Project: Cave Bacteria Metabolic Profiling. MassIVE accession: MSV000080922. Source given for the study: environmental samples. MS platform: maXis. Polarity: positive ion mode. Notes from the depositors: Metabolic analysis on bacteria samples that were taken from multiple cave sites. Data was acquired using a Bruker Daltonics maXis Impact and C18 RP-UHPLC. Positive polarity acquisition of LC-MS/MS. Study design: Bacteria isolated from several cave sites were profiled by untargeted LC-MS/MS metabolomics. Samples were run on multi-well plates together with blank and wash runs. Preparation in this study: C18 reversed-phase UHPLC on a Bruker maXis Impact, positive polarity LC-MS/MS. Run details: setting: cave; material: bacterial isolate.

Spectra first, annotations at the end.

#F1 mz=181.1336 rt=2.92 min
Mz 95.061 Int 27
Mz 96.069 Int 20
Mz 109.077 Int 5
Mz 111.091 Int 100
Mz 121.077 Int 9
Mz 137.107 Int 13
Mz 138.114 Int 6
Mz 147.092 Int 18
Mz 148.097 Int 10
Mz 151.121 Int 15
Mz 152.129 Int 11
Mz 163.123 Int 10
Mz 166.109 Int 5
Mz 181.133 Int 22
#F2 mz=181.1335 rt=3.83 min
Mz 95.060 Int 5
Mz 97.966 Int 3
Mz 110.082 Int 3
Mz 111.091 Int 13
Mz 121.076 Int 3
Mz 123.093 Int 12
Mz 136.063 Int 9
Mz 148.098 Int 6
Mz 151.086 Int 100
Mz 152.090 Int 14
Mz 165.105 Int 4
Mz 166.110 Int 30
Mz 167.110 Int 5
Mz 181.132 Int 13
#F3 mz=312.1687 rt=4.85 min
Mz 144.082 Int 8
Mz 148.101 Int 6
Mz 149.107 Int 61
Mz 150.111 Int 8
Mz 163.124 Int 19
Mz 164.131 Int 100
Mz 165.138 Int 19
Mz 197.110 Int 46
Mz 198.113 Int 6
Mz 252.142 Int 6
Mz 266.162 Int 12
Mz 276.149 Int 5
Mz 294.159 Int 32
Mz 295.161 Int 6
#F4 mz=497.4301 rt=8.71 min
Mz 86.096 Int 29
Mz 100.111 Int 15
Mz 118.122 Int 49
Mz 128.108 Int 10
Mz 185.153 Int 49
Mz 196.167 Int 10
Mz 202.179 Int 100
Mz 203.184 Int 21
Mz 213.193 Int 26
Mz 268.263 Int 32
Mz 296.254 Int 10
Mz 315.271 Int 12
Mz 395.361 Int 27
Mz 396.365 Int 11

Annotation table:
F1 (181.1336): C10H17N2O+; most likely C10H16N2O as [M+H]+. No structure assigned.
Peaks:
95.061 = C5H7N2+ (C5H10O lost)
109.077 = C6H9N2+ (C4H8O lost)
111.091 = C6H11N2+ (C4H6O lost)
121.077 = C7H9N2+ (C3H8O lost)
137.107 = C8H13N2+ (C2H4O lost)
147.092 = C9H11N2+ (CH6O lost)
151.121 = C9H15N2+ (CH2O lost)
163.123 = C10H15N2+ (H2O lost)
181.133 = precursor
F2 (181.1335): C10H17N2O+; most likely C10H16N2O as [M+H]+. No structure assigned.
Peaks:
95.060 = C5H7N2+ (C5H10O lost)
111.091 = C6H11N2+ (C4H6O lost)
123.093 = C7H11N2+ (C3H6O lost)
151.086 = C8H11N2O+ (C2H6 lost)
181.132 = precursor
F3 (312.1687): Ion formula C18H22N3O2+; adduct and structure open. Likely class: Indoles and derivatives.
Peaks:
144.082 = C10H10N+
149.107 = C9H13N2+
163.124 = C10H15N2+
165.138 = C10H17N2+
276.149 = C18H18N3+ (2 H2O lost)
294.159 = C18H20N3O+ (H2O lost)
F4 (497.4301): C29H57N2O4+; most likely C29H56N2O4 as [M+H]+. No structure assigned.
Peaks:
86.096 = C5H12N+
100.111 = C6H14N+
118.122 = C6H16NO+
128.108 = C7H14NO+
185.153 = C11H21O2+
202.179 = C11H24NO2+
268.263 = C17H34NO+
395.361 = C24H47N2O2+
